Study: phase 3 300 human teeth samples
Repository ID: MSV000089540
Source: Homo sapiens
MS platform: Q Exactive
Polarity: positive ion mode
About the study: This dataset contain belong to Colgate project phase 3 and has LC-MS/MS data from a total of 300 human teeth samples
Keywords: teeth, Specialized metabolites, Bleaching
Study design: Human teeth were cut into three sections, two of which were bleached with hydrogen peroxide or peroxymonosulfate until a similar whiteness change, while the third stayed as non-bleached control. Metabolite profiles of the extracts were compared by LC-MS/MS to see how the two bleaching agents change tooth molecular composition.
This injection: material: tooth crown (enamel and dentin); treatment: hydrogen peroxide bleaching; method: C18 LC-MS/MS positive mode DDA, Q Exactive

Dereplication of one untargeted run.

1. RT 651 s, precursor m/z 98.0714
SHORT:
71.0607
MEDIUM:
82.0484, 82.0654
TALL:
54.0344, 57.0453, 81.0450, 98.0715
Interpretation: Ion formula C4H8N3+; adduct and structure open. (p = 1.00).
Peak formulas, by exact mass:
  54.0344 C3H4N+
  57.0453 C2H5N2+
  81.0450 C4H5N2+
  98.0715 C4H8N3+ precursor

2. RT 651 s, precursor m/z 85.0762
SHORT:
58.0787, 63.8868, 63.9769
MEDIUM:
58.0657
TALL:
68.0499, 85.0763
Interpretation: Ion formula C4H9N2+; adduct and structure open. (p = 1.00).
Peak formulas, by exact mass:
  58.0657 C3H8N+
  68.0499 C4H6N+
  85.0763 C4H9N2+ precursor

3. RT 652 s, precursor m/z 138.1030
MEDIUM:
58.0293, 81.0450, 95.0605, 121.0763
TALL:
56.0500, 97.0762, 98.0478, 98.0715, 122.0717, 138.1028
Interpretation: Ion formula C7H12N3+; adduct and structure open. (p = 1.00).
Peak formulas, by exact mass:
  56.0500 C3H6N+
  81.0450 C4H5N2+
  95.0605 C5H7N2+
  97.0762 C5H9N2+
  98.0715 C4H8N3+
  121.0763 C7H9N2+
  122.0717 C6H8N3+
  138.1028 C7H12N3+ precursor

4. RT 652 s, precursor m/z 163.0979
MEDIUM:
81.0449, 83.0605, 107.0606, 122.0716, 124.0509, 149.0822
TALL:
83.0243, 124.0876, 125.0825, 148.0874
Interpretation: Ion formula C8H11N4+; adduct and structure open. (p = 0.98).
Peak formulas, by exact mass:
  81.0449 C4H5N2+
  83.0605 C4H7N2+
  107.0606 C6H7N2+
  122.0716 C6H8N3+
  124.0876 C6H10N3+
  125.0825 C5H9N4+
  149.0822 C7H9N4+

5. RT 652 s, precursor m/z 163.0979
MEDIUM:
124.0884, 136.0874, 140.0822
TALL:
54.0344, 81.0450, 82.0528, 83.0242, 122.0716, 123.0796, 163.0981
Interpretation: Ion formula C8H11N4+; adduct and structure open. (p = 1.00).
Peak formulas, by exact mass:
  54.0344 C3H4N+
  81.0450 C4H5N2+
  122.0716 C6H8N3+
  123.0796 C6H9N3+•
  136.0874 C7H10N3+
  163.0981 C8H11N4+ precursor

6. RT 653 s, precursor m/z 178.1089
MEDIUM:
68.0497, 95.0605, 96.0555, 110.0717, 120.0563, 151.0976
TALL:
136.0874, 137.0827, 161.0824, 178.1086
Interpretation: Ion formula C8H12N5+; adduct and structure open. (p = 1.00).
Peak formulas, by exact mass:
  68.0497 C4H6N+
  95.0605 C5H7N2+
  96.0555 C4H6N3+
  110.0717 C5H8N3+
  120.0563 C6H6N3+
  136.0874 C7H10N3+
  137.0827 C6H9N4+
  151.0976 C7H11N4+
  161.0824 C8H9N4+
  178.1086 C8H12N5+ precursor

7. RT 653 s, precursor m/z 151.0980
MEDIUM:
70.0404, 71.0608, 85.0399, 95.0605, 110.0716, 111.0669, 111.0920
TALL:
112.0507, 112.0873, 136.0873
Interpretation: Ion formula C7H11N4+; adduct and structure open. (p = 0.98).
Peak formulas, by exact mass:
  71.0608 C3H7N2+
  95.0605 C5H7N2+
  110.0716 C5H8N3+
  111.0669 C4H7N4+
  111.0920 C6H11N2+
  112.0873 C5H10N3+

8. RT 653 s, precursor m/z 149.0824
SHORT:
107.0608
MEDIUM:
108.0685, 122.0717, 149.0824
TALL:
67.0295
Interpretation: Ion formula C7H9N4+; adduct and structure open. (p = 1.00).
Peak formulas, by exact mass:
  67.0295 C3H3N2+
  107.0608 C6H7N2+
  108.0685 C6H8N2+•
  122.0717 C6H8N3+
  149.0824 C7H9N4+ precursor

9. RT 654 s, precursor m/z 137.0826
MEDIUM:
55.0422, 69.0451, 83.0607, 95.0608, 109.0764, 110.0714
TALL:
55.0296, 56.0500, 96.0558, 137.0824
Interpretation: Ion formula C6H9N4+; adduct and structure open. (p = 0.99).
Peak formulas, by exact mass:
  55.0296 C2H3N2+
  56.0500 C3H6N+
  69.0451 C3H5N2+
  83.0607 C4H7N2+
  95.0608 C5H7N2+
  96.0558 C4H6N3+
  110.0714 C5H8N3+
  137.0824 C6H9N4+ precursor

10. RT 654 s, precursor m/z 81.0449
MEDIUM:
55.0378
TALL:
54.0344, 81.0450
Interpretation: Ion formula C4H5N2+; adduct and structure open. May be an in-source fragment. (p = 1.00).
Peak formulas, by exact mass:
  54.0344 C3H4N+
  81.0450 C4H5N2+ precursor

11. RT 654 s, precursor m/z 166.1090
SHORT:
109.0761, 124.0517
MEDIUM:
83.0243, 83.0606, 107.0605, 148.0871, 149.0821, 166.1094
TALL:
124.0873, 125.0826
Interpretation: Ion formula C7H12N5+; adduct and structure open. (p = 1.00).
Peak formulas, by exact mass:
  83.0606 C4H7N2+
  107.0605 C6H7N2+
  124.0873 C6H10N3+
  125.0826 C5H9N4+
  149.0821 C7H9N4+
  166.1094 C7H12N5+ precursor

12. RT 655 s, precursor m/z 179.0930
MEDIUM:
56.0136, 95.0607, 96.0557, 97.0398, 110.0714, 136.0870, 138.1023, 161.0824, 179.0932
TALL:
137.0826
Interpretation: Ion C8H11N4O+, likely [M+H]+ of C8H10N4O; structure open. (p = 0.82).
Peak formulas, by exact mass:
  56.0136 C2H2NO+
  95.0607 C5H7N2+
  96.0557 C4H6N3+
  97.0398 C4H5N2O+
  110.0714 C5H8N3+
  136.0870 C7H10N3+
  137.0826 C6H9N4+
  161.0824 C8H9N4+
  179.0932 C8H11N4O+ precursor
